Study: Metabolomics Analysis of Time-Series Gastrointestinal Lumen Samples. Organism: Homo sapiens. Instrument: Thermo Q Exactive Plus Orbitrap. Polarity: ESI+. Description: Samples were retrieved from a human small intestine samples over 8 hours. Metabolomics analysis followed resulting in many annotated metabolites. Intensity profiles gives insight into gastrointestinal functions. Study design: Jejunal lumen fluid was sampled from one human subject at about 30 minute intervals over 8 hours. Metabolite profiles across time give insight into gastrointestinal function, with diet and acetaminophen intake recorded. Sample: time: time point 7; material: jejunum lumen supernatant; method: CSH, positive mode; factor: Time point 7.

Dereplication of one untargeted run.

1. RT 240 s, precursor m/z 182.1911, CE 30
+ up to 15%: [83.086 [C6H11+ loss of C6H13N] 100.112 [C6H14N+ loss of C6H10] 139.123 167.049]
+++ over 50%: [182.191 [C12H24N+ precursor]]
-> Ion formula C12H24N+; adduct and structure open.

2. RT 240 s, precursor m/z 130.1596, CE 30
+ up to 15%: [74.097 [C4H12N+ loss of C4H8] 86.097]
+++ over 50%: [88.112 [C5H14N+ loss of C3H6] 130.160 [C8H20N+ precursor]]
-> Ion formula C8H20N+; adduct and structure open. Likely class: Organonitrogen compounds.

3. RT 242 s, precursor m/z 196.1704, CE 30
+ up to 15%: [81.070 [C6H9+] 84.045 [C4H6NO+] 95.086 [C7H11+]]
+++ over 50%: [196.170 [C12H22NO+ precursor]]
-> Ion formula C12H22NO+; adduct and structure open.

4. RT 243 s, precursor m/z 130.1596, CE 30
+ up to 15%: [74.097 [C4H12N+ loss of C4H8] 86.097]
+++ over 50%: [88.112 [C5H14N+ loss of C3H6] 130.159 [C8H20N+ precursor]]
-> Ion formula C8H20N+; adduct and structure open. Likely class: Organonitrogen compounds.

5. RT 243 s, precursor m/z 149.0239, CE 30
+ up to 15%: [93.033 [C6H5O+ loss of C2O2] 111.044 121.040]
++ 15 to 50%: [121.029 [C7H5O2+ loss of CO]]
+++ over 50%: [149.024 [C8H5O3+ precursor]]
-> Ion formula C8H5O3+; adduct and structure open. Possibly formed in the source.

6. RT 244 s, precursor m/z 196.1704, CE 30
+ up to 15%: [81.070 [C6H9+] 84.044 [C4H6NO+] 95.086 [C7H11+]]
+++ over 50%: [196.170 [C12H22NO+ precursor]]
-> Ion formula C12H22NO+; adduct and structure open.

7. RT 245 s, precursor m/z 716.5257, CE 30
+ up to 15%: [81.070 [C6H9+] 83.085 95.085 264.270 [C18H34N+] 313.274 [C19H37O3+] 518.495 [C34H64NO2+]]
++ 15 to 50%: [306.280 [C20H36NO+] 337.275 [C21H37O3+]]
+++ over 50%: [282.280 [C18H36NO+]]
-> Best ion formula, uncertain: C39H75NO8P+. Likely class: Glycerophospholipids.
Structure candidates for C39H74NO8P [M+H]+, most likely first: CCCCCC=CCC=CCCCCCCCC(=O)OCC(O)COP(=O)(O)OCCNC(=O)CCCCCCCCCCCCCCC: 0.17; not listed: 0.83

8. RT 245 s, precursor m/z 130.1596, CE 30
+ up to 15%: [74.097 [C4H12N+ loss of C4H8] 86.097]
+++ over 50%: [88.112 [C5H14N+ loss of C3H6] 130.160 [C8H20N+ precursor]]
-> Ion formula C8H20N+; adduct and structure open. Likely class: Organonitrogen compounds.

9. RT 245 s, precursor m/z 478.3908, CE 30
+ up to 15%: [71.086 [C5H11+] 196.911]
+++ over 50%: [88.112 [C5H14N+]]
-> Best ion formula, uncertain: C29H52NO4+.

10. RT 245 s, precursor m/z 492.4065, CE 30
+ up to 15%: [85.101 [C6H13+]]
+++ over 50%: [102.128 [C6H16N+]]
-> Best ion formula, uncertain: C30H54NO4+.

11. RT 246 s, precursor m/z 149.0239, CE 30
+ up to 15%: [111.045 121.040]
++ 15 to 50%: [121.029 [C7H5O2+ loss of CO]]
+++ over 50%: [149.024 [C8H5O3+ precursor]]
-> Ion formula C8H5O3+; adduct and structure open. Possibly formed in the source.

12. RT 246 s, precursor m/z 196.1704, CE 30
+ up to 15%: [81.070 [C6H9+] 84.045 [C4H6NO+] 95.086 [C7H11+]]
+++ over 50%: [196.170 [C12H22NO+ precursor]]
-> Ion formula C12H22NO+; adduct and structure open.

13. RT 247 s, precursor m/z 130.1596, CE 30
+ up to 15%: [74.097 86.097]
+++ over 50%: [88.112 [C5H14N+ loss of C3H6] 130.160 [C8H20N+ precursor]]
-> Ion formula C8H20N+; adduct and structure open. Likely class: Organonitrogen compounds.

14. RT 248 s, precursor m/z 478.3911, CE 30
+ up to 15%: [71.086 [C5H11+]]
+++ over 50%: [88.112 [C5H14N+]]
-> Ion formula C29H52NO4+; adduct and structure open. Likely class: Steroids and steroid derivatives.

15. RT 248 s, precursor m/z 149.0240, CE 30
+ up to 15%: [81.916 93.034 [C6H5O+ loss of C2O2]]
++ 15 to 50%: [121.029 [C7H5O2+ loss of CO]]
+++ over 50%: [149.024 [C8H5O3+ precursor]]
-> Ion formula C8H5O3+; adduct and structure open. Possibly formed in the source.

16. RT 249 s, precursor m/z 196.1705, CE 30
+ up to 15%: [81.070 [C6H9+] 84.045 [C4H6NO+] 95.086 [C7H11+]]
+++ over 50%: [196.170 [C12H22NO+ precursor]]
-> Ion formula C12H22NO+; adduct and structure open.

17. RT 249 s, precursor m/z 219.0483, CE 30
+ up to 15%: [77.039 [C6H5+ phenyl] 89.060 101.096 126.131]
++ 15 to 50%: [90.977 105.045]
+++ over 50%: [82.945 95.049 [C6H7O+] 141.001 [C6H5O2S+ loss of C6H6] 219.048 [C12H11O2S+ precursor]]
-> C12H10O2S, seen as [M+H]+; assigned to Diphenylsulfone, O=S(=O)(c1ccccc1)c1ccccc1. Likely class: Benzene and substituted derivatives.
Structure candidates for C12H10O2S [M+H]+, most likely first: Diphenylsulfone, O=S(=O)(c1ccccc1)c1ccccc1: 0.91; not listed: 0.09

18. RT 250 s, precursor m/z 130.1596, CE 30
+ up to 15%: [74.097 [C4H12N+ loss of C4H8] 86.097]
+++ over 50%: [88.112 [C5H14N+ loss of C3H6] 130.160 [C8H20N+ precursor]]
-> Ion formula C8H20N+; adduct and structure open. Likely class: Organonitrogen compounds.

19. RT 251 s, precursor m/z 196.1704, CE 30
+ up to 15%: [81.070 [C6H9+] 84.045 [C4H6NO+] 95.086 [C7H11+]]
+++ over 50%: [196.170 [C12H22NO+ precursor]]
-> Ion formula C12H22NO+; adduct and structure open.

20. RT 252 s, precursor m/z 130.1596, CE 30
+ up to 15%: [74.097 [C4H12N+ loss of C4H8]]
+++ over 50%: [88.112 [C5H14N+ loss of C3H6] 130.160 [C8H20N+ precursor]]
-> Ion formula C8H20N+; adduct and structure open. Likely class: Organonitrogen compounds.

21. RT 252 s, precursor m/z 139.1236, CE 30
+ up to 15%: [98.097 [C6H12N+ loss of C2H3N] 110.084 111.092 [C6H11N2+ loss of C2H4]]
+++ over 50%: [139.123 [C8H15N2+ precursor]]
-> Ion formula C8H15N2+; adduct and structure open.

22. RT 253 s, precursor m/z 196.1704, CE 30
+ up to 15%: [81.070 [C6H9+] 84.045 [C4H6NO+] 95.086 [C7H11+]]
+++ over 50%: [196.170 [C12H22NO+ precursor]]
-> Ion formula C12H22NO+; adduct and structure open.

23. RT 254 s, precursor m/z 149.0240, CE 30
+ up to 15%: [93.034 [C6H5O+ loss of C2O2] 111.044 121.040]
++ 15 to 50%: [121.029 [C7H5O2+ loss of CO]]
+++ over 50%: [149.024 [C8H5O3+ precursor]]
-> Ion formula C8H5O3+; adduct and structure open. Possibly formed in the source.

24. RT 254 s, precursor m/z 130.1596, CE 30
+ up to 15%: [74.097 [C4H12N+ loss of C4H8] 86.097]
+++ over 50%: [88.112 [C5H14N+ loss of C3H6] 130.160 [C8H20N+ precursor]]
-> Ion formula C8H20N+; adduct and structure open. Likely class: Organonitrogen compounds.

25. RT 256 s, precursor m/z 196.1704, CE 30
+ up to 15%: [81.070 [C6H9+] 84.045 [C4H6NO+] 95.086 [C7H11+]]
+++ over 50%: [196.170 [C12H22NO+ precursor]]
-> Ion formula C12H22NO+; adduct and structure open.

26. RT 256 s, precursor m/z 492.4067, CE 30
+ up to 15%: [85.101 [C6H13+]]
+++ over 50%: [102.128]
-> Best ion formula, uncertain: C30H54NO4+.

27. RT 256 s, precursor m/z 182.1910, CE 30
+ up to 15%: [83.086 [C6H11+ loss of C6H13N] 100.112 [C6H14N+ loss of C6H10] 139.123 162.814 163.201]
+++ over 50%: [182.191 [C12H24N+ precursor]]
-> Ion formula C12H24N+; adduct and structure open.

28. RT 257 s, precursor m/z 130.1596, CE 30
+ up to 15%: [74.097 [C4H12N+ loss of C4H8]]
+++ over 50%: [88.112 [C5H14N+ loss of C3H6] 130.160 [C8H20N+ precursor]]
-> Ion formula C8H20N+; adduct and structure open. Likely class: Organonitrogen compounds.

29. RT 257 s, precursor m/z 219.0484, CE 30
+ up to 15%: [77.039 [C6H5+ phenyl] 89.060 90.977 200.935 200.954]
++ 15 to 50%: [105.045]
+++ over 50%: [82.945 95.050 [C6H7O+] 141.001 [C6H5O2S+ loss of C6H6] 219.048 [C12H11O2S+ precursor]]
-> C12H10O2S, seen as [M+H]+; assigned to Diphenylsulfone, O=S(=O)(c1ccccc1)c1ccccc1. Likely class: Benzene and substituted derivatives.
Structure candidates for C12H10O2S [M+H]+, most likely first: Diphenylsulfone, O=S(=O)(c1ccccc1)c1ccccc1: 0.91; not listed: 0.09

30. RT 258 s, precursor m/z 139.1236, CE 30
+ up to 15%: [83.061 [C4H7N2+ loss of C4H8] 97.077 [C5H9N2+ loss of C3H6] 98.097 [C6H12N+ loss of C2H3N] 110.084 111.092 [C6H11N2+ loss of C2H4]]
+++ over 50%: [139.124 [C8H15N2+ precursor]]
-> Ion formula C8H15N2+; adduct and structure open.
